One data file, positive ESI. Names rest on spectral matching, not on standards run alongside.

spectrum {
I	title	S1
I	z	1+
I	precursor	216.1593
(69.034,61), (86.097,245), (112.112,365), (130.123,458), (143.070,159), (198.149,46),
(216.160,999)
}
Likely formula C11H21NO3 ([M+H]+, ion C11H22NO3+). Observed at 8.4 min.
Annotated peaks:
216.160 C11H22NO3+ precursor
198.149 C11H20NO2+ (loss of H2O)
143.070 C7H11O3+ (loss of C4H11N)
130.123 C7H16NO+ (loss of C4H6O2)
112.112 C7H14N+
86.097 C5H12N+
69.034 C4H5O+
Possible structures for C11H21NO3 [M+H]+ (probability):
14% [3-(butylamino)-2-hydroxypropyl] 2-methylprop-2-enoate, C=C(C)C(=O)OCC(O)CNCCCC
4% [3-(diethylamino)-2-hydroxypropyl] 2-methylprop-2-enoate, C=C(C)C(=O)OCC(O)CN(CC)CC
82% something else

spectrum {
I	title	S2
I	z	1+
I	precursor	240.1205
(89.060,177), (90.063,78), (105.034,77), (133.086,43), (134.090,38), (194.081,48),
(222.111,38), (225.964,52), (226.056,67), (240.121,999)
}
Likely formula C10H19NO4 ([M+Na]+, ion C10H19NNaO4+). Another ion of the same compound would help confirm this. Observed at 8.5 min.
Annotated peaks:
240.121 C10H19NNaO4+ precursor
222.111 C10H17NNaO3+ (loss of H2O)
133.086 C6H13O3+
105.034 C7H5O+
89.060 C4H9O2+

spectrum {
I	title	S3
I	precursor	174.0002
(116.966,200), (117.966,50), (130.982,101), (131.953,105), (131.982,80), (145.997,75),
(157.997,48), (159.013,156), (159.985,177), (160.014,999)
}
Unassigned. Observed at 6.2 min.

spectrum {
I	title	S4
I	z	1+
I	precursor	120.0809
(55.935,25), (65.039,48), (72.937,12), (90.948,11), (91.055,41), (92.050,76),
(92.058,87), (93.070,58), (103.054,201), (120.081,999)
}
Composition C8H10N+; not identified further. Observed at 6.3 min.
Annotated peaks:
120.081 C8H10N+ precursor
103.054 C8H7+ (loss of NH3)
93.070 C7H9+ (loss of HCN)
92.050 C6H6N+ (loss of C2H4)
91.055 C7H7+ (loss of CH3N)
65.039 C5H5+ (loss of C3H5N)

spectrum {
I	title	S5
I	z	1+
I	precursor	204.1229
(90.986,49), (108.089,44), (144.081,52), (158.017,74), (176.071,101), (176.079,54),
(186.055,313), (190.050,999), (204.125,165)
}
Unknown. Observed at 9.2 min.

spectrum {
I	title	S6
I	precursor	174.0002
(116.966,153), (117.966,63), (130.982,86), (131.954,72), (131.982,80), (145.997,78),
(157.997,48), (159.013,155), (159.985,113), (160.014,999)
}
Not annotated. Observed at 7.7 min.

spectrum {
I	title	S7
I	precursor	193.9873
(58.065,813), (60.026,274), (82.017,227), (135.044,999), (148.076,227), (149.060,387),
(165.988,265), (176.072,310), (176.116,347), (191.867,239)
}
No annotation. Observed at 8.2 min.

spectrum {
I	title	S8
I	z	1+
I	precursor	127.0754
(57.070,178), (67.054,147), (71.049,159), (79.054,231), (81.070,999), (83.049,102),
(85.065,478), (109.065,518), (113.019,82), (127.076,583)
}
Composition C7H11O2+; not identified further. Observed at 8.6 min.
Annotated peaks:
127.076 C7H11O2+ precursor
109.065 C7H9O+ (loss of H2O)
85.065 C5H9O+ (loss of C2H2O)
83.049 C5H7O+ (loss of C2H4O)
81.070 C6H9+ (loss of CH2O2)
79.054 C6H7+ (loss of CH4O2)
71.049 C4H7O+ (loss of C3H4O)
67.054 C5H7+ (loss of C2H4O2)
57.070 C4H9+ (loss of C3H2O2)

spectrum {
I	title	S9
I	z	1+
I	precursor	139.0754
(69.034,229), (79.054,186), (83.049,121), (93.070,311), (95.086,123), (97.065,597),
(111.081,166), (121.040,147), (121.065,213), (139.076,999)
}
Composition C8H11O2+; not identified further. Observed at 9.1 min.
Annotated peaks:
139.076 C8H11O2+ precursor
121.065 C8H9O+ (loss of H2O)
111.081 C7H11O+ (loss of CO)
97.065 C6H9O+ (loss of C2H2O)
95.086 C7H11+ (loss of CO2)
93.070 C7H9+ (loss of CH2O2)
83.049 C5H7O+ (loss of C3H4O)
79.054 C6H7+ (loss of C2H4O2)
69.034 C4H5O+ (loss of C4H6O)

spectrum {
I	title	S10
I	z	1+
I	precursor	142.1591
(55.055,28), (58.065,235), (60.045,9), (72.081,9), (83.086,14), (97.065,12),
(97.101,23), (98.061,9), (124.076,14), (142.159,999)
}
Composition C9H20N+; not identified further. Observed at 7.0 min.
Annotated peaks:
142.159 C9H20N+ precursor
97.101 C7H13+ (loss of C2H7N)
83.086 C6H11+ (loss of C3H9N)
72.081 C4H10N+ (loss of C5H10)
58.065 C3H8N+ (loss of C6H12)
55.055 C4H7+ (loss of C5H13N)

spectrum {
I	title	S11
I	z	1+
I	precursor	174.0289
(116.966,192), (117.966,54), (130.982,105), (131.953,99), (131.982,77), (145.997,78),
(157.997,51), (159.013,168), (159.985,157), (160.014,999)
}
Unknown. Observed at 6.4 min.

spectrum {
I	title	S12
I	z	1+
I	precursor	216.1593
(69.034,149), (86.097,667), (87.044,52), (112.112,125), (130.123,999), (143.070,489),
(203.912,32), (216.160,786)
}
Likely formula C11H21NO3 ([M+H]+, ion C11H22NO3+). Observed at 6.2 min.
Annotated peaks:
216.160 C11H22NO3+ precursor
143.070 C7H11O3+ (loss of C4H11N)
130.123 C7H16NO+ (loss of C4H6O2)
112.112 C7H14N+
87.044 C4H7O2+
86.097 C5H12N+
69.034 C4H5O+
Possible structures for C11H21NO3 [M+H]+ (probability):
9% [3-(butylamino)-2-hydroxypropyl] 2-methylprop-2-enoate, C=C(C)C(=O)OCC(O)CNCCCC
4% [3-(diethylamino)-2-hydroxypropyl] 2-methylprop-2-enoate, C=C(C)C(=O)OCC(O)CN(CC)CC
87% something else

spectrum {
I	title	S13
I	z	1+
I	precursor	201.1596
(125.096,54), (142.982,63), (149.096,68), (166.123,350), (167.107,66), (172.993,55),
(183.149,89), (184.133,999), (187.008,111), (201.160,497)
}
Composition C10H21N2O2+; not identified further. Observed at 7.0 min.
Annotated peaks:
201.160 C10H21N2O2+ precursor
184.133 C10H18NO2+ (loss of NH3)
183.149 C10H19N2O+ (loss of H2O)
166.123 C10H16NO+ (loss of H2O + NH3)
125.096 C8H13O+ (loss of C2H8N2O)

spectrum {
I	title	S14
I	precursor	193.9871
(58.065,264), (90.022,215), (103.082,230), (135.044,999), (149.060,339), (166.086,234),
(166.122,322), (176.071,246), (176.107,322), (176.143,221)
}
No annotation. Observed at 7.6 min.

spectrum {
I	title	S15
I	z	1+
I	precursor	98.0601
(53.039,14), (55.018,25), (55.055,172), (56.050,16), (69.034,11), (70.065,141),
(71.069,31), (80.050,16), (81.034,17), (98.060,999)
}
Composition C5H8NO+; not identified further. Observed at 5.9 min.
Annotated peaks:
98.060 C5H8NO+ precursor
81.034 C5H5O+ (loss of NH3)
80.050 C5H6N+ (loss of H2O)
70.065 C4H8N+ (loss of CO)
69.034 C4H5O+ (loss of CH3N)
56.050 C3H6N+ (loss of C2H2O)
55.055 C4H7+ (loss of HNCO)
55.018 C3H3O+ (loss of C2H5N)
53.039 C4H5+ (loss of CH3NO)

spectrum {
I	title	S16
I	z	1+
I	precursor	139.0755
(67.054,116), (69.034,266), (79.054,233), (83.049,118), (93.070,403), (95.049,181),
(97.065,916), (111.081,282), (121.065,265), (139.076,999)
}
Composition C8H11O2+; not identified further. Observed at 7.7 min.
Annotated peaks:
139.076 C8H11O2+ precursor
121.065 C8H9O+ (loss of H2O)
111.081 C7H11O+ (loss of CO)
97.065 C6H9O+ (loss of C2H2O)
95.049 C6H7O+ (loss of C2H4O)
93.070 C7H9+ (loss of CH2O2)
83.049 C5H7O+ (loss of C3H4O)
79.054 C6H7+ (loss of C2H4O2)
69.034 C4H5O+ (loss of C4H6O)
67.054 C5H7+ (loss of C3H4O2)

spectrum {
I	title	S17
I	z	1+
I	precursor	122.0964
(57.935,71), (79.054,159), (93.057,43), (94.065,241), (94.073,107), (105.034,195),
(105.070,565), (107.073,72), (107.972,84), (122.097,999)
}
Likely formula C8H11N ([M+H]+, ion C8H12N+). Likely class: Benzene and substituted derivatives. Observed at 7.6 min.
Annotated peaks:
122.097 C8H12N+ precursor
105.070 C8H9+ (loss of NH3)
94.065 C6H8N+ (loss of C2H4)
79.054 C6H7+ (loss of C2H5N)
Possible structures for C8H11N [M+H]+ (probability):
43% Phenethylamine, NCCc1ccccc1
5% 4-ethylaniline, CCc1ccc(N)cc1
4% 2,5-Xylidine, Cc1ccc(C)c(N)c1
48% something else

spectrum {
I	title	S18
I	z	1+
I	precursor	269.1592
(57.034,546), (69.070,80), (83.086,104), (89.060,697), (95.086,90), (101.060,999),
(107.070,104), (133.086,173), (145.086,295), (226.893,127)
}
Likely formula C11H24O7 ([M+H]+, ion C11H25O7+). Observed at 9.1 min.
Annotated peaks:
145.086 C7H13O3+
133.086 C6H13O3+
107.070 C4H11O3+
101.060 C5H9O2+
95.086 C7H11+
89.060 C4H9O2+
83.086 C6H11+
69.070 C5H9+
57.034 C3H5O+
Possible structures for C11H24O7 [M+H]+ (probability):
21% 1,3-bis[2-(2-hydroxyethoxy)ethoxy]propan-2-ol, OCCOCCOCC(O)COCCOCCO
9% 2-[2-[2,3-bis(2-hydroxyethoxy)propoxy]ethoxy]ethanol, OCCOCCOCC(COCCO)OCCO
7% 2-[2-[1,3-bis(2-hydroxyethoxy)propan-2-yloxy]ethoxy]ethanol, OCCOCCOC(COCCO)COCCO
3% OCCOCCOCC(CO)OCCOCCO (in silico)
60% something else

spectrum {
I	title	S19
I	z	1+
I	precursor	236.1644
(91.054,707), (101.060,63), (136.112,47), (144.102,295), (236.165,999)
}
Likely formula C14H22NO2 ([M]+, ion C14H22NO2+). Observed at 9.3 min.
Annotated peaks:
236.165 C14H22NO2+ precursor
144.102 C7H14NO2+ (loss of C7H8)
136.112 C9H14N+
101.060 C5H9O2+
91.054 C7H7+
Possible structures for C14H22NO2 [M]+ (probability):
17% C[N+](C)(CCCCC(=O)O)Cc1ccccc1 (in silico)
83% something else

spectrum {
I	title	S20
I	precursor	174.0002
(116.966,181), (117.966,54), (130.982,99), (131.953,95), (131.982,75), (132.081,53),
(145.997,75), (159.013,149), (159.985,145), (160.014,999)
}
Not annotated. Observed at 5.9 min.

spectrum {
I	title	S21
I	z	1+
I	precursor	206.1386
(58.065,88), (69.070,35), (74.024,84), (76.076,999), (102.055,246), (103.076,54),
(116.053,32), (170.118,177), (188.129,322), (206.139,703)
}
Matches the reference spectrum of Dexpanthenol. Formula C9H19NO4, ion [M+H]+, structure CC(C)(CO)C(O)C(=O)NCCCO. Observed at 8.2 min.
Annotated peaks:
206.139 C9H20NO4+ precursor
188.129 C9H18NO3+ (loss of H2O)
170.118 C9H16NO2+ (loss of 2 H2O)
103.076 C5H11O2+ from *C(O)C(C)(C)CO
102.055 C4H8NO2+ from *C(=O)NCCCO
76.076 C3H10NO+
74.024 C2H4NO2+
69.070 C5H9+
58.065 C3H8N+

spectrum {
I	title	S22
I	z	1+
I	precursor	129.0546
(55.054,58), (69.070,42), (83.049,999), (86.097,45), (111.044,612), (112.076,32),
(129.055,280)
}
Composition C6H9O3+; not identified further. Observed at 8.6 min.
Annotated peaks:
129.055 C6H9O3+ precursor
111.044 C6H7O2+ (loss of H2O)
83.049 C5H7O+ (loss of CH2O2)
55.054 C4H7+ (loss of C2H2O3)

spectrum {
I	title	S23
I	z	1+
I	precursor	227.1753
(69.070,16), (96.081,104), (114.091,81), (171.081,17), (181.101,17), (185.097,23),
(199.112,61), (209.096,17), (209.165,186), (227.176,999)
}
Composition C12H23N2O2+; not identified further. Observed at 9.0 min.
Annotated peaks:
227.176 C12H23N2O2+ precursor
209.165 C12H21N2O+ (loss of H2O)
114.091 C6H12NO+
96.081 C6H10N+
69.070 C5H9+

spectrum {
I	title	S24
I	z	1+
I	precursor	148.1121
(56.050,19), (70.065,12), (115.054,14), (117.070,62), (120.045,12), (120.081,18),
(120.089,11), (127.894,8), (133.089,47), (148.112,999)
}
Composition C10H14N+; not identified further. Observed at 9.4 min.
Annotated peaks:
148.112 C10H14N+ precursor
120.081 C8H10N+ (loss of C2H4)
117.070 C9H9+ (loss of CH5N)
70.065 C4H8N+ (loss of C6H6)
56.050 C3H6N+ (loss of C7H8)

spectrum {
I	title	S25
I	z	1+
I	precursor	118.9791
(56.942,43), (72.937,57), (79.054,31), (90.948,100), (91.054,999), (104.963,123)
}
Unassigned. Observed at 6.9 min.

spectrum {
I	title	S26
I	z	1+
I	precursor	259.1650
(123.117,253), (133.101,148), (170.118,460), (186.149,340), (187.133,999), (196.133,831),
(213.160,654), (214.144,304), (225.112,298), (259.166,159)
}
Likely formula C12H22N2O4 ([M+H]+, ion C12H23N2O4+). Observed at 9.4 min.
Annotated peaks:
259.166 C12H23N2O4+ precursor
214.144 C11H20NO3+ (loss of CH3NO)
213.160 C11H21N2O2+ (loss of CH2O2)
196.133 C11H18NO2+ (loss of CH5NO2)
187.133 C10H19O3+ (loss of C2H4N2O)
186.149 C10H20NO2+ (loss of C2H3NO2)
170.118 C9H16NO2+ (loss of C3H7NO2)
133.101 C10H13+
123.117 C9H15+

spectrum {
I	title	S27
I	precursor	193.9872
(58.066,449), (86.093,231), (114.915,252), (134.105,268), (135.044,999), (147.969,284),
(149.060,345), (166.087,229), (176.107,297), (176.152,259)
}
Unassigned. Observed at 7.4 min.

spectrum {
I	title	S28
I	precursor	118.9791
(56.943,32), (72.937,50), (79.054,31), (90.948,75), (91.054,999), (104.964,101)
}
Unassigned. Observed at 5.6 min.

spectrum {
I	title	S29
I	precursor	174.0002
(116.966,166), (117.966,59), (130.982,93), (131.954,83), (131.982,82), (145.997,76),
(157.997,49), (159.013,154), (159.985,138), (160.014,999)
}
No confident match or formula. Observed at 6.4 min.

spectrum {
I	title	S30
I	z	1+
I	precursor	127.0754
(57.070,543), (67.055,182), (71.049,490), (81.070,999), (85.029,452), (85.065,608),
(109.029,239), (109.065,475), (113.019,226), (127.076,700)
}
Composition C7H11O2+; not identified further. Observed at 6.9 min.
Annotated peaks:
127.076 C7H11O2+ precursor
109.065 C7H9O+ (loss of H2O)
85.065 C5H9O+ (loss of C2H2O)
85.029 C4H5O2+ (loss of C3H6)
81.070 C6H9+ (loss of CH2O2)
71.049 C4H7O+ (loss of C3H4O)
67.055 C5H7+ (loss of C2H4O2)
57.070 C4H9+ (loss of C3H2O2)

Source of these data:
Instrument: Q Exactive HF
Preparation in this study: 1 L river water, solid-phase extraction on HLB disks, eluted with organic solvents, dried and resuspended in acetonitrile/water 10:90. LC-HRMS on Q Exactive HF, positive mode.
Method: LC-HRMS Q Exactive HF, positive mode
Setting: river, Luxembourg monitoring
Extract: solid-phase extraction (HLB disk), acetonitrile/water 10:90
Material: river surface water
Study: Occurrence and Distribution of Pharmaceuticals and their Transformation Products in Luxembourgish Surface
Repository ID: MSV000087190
